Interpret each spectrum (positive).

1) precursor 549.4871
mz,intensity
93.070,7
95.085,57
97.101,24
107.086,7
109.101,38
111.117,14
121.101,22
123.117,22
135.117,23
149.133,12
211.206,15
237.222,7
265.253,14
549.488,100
The ion is C35H65O4+. Class: Glycerolipids. (p = 0.99). It comes off at 69.5 min.

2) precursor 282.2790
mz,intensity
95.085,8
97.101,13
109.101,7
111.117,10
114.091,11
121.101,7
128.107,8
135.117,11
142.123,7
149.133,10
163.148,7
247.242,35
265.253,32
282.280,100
[M+H]+ of FA 18:1 amide, C18H35NO; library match, given at the level the spectrum supports. The chain is known only by its carbons and double bonds. Class: fatty acid amide. It comes off at 70.0 min.

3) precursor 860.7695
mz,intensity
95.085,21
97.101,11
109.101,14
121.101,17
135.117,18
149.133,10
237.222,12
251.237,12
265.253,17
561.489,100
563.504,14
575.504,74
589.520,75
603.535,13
Lipid: TG 51:3 (C54H98O6, [M+NH4]+). Only the total of carbons and double bonds is known. It comes off at 70.1 min.

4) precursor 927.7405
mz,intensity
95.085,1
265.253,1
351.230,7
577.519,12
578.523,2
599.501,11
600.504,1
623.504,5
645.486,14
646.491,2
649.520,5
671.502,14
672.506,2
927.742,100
Ion formula probably C59H100NaO6+. It comes off at 70.2 min.

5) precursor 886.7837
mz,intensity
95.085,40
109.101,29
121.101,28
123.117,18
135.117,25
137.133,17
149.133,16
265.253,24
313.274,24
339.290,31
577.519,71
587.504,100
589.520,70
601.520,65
Lipid: TG 53:4 (C56H100O6, [M+NH4]+). It comes off at 70.3 min.

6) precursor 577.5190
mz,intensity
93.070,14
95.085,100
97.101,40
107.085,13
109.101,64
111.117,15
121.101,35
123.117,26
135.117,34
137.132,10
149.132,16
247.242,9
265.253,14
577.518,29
The ion is C37H69O4+. Class: Glycerolipids. (p = 1.00). It comes off at 70.3 min.

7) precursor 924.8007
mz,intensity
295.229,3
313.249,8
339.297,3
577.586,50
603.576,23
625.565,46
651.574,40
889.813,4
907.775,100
The ion is C59H106NO6+. Class: Glycerolipids. (p = 0.98). It comes off at 70.4 min.

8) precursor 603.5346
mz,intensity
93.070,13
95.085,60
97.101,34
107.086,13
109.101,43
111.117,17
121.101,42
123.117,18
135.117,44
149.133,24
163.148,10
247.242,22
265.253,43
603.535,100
C39H71O4+; most likely C39H72O5 as [M+H-H2O]+. No structure assigned. Class: Glycerolipids. (p = 0.96). It comes off at 70.4 min.

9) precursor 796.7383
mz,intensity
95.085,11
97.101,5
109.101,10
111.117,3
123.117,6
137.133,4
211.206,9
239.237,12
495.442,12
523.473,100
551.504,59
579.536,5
triacylglycerol; TG 46:0; C49H94O6; [M+NH4]+. It comes off at 70.5 min.

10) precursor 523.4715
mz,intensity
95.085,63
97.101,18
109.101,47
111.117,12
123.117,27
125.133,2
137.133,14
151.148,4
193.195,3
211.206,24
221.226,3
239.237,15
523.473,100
The ion is C33H63O4+. Class: Glycerolipids. (p = 0.96). It comes off at 70.5 min.

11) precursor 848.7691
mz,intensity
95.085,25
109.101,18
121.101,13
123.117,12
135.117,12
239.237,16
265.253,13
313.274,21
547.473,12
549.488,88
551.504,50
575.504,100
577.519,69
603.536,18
Lipid: TG 50:2 (C53H98O6, [M+NH4]+). Sum composition; the individual chains are not resolved. It comes off at 70.8 min.

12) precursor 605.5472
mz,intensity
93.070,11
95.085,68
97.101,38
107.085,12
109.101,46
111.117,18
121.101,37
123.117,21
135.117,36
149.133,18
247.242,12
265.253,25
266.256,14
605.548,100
The ion is C39H73O4+. Class: Glycerolipids. (p = 0.96). It comes off at 71.2 min.

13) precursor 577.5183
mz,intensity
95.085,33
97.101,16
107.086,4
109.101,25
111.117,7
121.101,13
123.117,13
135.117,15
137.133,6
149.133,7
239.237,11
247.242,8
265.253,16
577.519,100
The ion is C37H69O4+. Class: Glycerolipids. (p = 1.00). It comes off at 71.3 min.

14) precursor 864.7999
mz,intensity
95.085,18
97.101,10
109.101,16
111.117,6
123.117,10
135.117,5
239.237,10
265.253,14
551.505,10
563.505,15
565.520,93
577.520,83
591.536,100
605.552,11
[M+NH4]+ of TG 51:1, C54H102O6 (rule-based lipid annotation). It comes off at 71.4 min.

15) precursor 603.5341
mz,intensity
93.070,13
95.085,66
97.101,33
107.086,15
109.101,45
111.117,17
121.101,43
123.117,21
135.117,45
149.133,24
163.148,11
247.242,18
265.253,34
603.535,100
The ion is C39H71O4+. Class: Glycerolipids. (p = 1.00). It comes off at 71.5 min.

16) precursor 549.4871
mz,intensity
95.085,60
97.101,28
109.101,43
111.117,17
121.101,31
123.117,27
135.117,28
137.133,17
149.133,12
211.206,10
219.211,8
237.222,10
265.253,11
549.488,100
The ion is C35H65O4+. Class: Glycerolipids. (p = 0.99). It comes off at 71.6 min.

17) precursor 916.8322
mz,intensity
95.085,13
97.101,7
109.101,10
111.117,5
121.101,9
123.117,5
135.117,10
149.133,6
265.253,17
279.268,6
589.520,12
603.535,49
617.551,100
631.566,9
[M+NH4]+ of TG 55:3, C58H106O6 (rule-based lipid annotation). It comes off at 71.6 min.

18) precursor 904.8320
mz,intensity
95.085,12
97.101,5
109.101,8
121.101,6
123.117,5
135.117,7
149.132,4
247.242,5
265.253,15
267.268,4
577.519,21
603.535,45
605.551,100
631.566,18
[M+NH4]+ of TG 54:2, C57H106O6 (rule-based lipid annotation). Sum composition; the individual chains are not resolved. It comes off at 71.9 min.

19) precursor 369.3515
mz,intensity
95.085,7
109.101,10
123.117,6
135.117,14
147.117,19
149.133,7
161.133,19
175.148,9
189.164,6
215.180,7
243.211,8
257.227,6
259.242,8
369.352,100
The ion is C27H45+. Class: Steroids and steroid derivatives. (p = 1.00). It comes off at 72.0 min.

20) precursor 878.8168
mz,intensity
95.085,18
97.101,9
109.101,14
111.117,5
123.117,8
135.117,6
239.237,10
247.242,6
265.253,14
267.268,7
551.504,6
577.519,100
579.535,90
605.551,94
[M+NH4]+ of TG 52:1, C55H104O6 (rule-based lipid annotation). Only the total of carbons and double bonds is known. It comes off at 72.1 min.

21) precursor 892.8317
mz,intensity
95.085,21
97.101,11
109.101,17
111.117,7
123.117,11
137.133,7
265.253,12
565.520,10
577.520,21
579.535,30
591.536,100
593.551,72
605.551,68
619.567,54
Lipid: TG 53:1 (C56H106O6, [M+NH4]+). Only the total of carbons and double bonds is known. It comes off at 72.1 min.

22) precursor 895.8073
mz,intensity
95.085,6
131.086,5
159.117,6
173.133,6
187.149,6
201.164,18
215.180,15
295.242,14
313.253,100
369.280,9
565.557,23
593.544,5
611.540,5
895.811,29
C59H107O5+; most likely C59H106O5 as [M+H]+. No structure assigned. Class: Glycerolipids. (p = 0.94). It comes off at 72.3 min.

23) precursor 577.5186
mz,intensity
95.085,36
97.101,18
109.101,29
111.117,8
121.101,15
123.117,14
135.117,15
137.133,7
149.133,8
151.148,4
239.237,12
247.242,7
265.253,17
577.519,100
The ion is C37H69O4+. Class: Glycerolipids. (p = 1.00). It comes off at 72.4 min.

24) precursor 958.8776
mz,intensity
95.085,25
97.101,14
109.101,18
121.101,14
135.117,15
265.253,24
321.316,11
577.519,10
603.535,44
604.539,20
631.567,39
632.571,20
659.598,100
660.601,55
Lipid: TG 58:3 (C61H112O6, [M+NH4]+). Only the total of carbons and double bonds is known. It comes off at 72.4 min.

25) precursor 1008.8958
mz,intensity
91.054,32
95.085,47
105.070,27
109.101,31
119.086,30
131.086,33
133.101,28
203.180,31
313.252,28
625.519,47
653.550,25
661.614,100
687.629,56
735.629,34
triacylglycerol; TG 62:6; C65H114O6; [M+NH4]+. Sum composition; the individual chains are not resolved. It comes off at 72.4 min.

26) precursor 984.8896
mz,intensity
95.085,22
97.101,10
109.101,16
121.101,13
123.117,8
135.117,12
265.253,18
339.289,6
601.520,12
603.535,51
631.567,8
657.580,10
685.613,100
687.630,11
Level 3: TG 60:4 | C63H114O6 | [M+NH4]+. Sum composition; the individual chains are not resolved. It comes off at 72.5 min.

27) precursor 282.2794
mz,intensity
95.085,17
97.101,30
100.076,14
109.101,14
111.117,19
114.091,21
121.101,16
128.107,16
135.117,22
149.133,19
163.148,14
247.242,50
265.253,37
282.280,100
[M+H]+ of FA 18:1 amide, C18H35NO; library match, given at the level the spectrum supports. Compound class: fatty acid amide. It comes off at 72.7 min.

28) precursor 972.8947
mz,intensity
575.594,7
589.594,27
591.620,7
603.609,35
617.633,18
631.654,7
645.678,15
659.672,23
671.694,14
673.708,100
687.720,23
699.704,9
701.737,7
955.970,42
The ion is C62H118NO6+. Class: Glycerolipids. (p = 0.97). It comes off at 72.8 min.

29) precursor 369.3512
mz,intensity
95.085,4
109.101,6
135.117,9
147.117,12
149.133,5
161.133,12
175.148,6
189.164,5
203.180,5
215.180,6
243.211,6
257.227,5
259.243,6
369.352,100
The ion is C27H45+. Class: Steroids and steroid derivatives. (p = 1.00). It comes off at 73.0 min.

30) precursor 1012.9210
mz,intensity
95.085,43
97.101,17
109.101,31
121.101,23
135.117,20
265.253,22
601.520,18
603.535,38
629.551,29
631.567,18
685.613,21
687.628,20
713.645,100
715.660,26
Level 3: TG 62:4 | C65H118O6 | [M+NH4]+. Only the total of carbons and double bonds is known. It comes off at 73.1 min.

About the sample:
Species: Homo sapiens
Mass spectrometer: LTQ Orbitrap Velos
Method: lipidomics, positive mode
Treatment: icMERS-CoV infection
Material: Calu-3 2B4 cells
Time: 12 hours
Dataset: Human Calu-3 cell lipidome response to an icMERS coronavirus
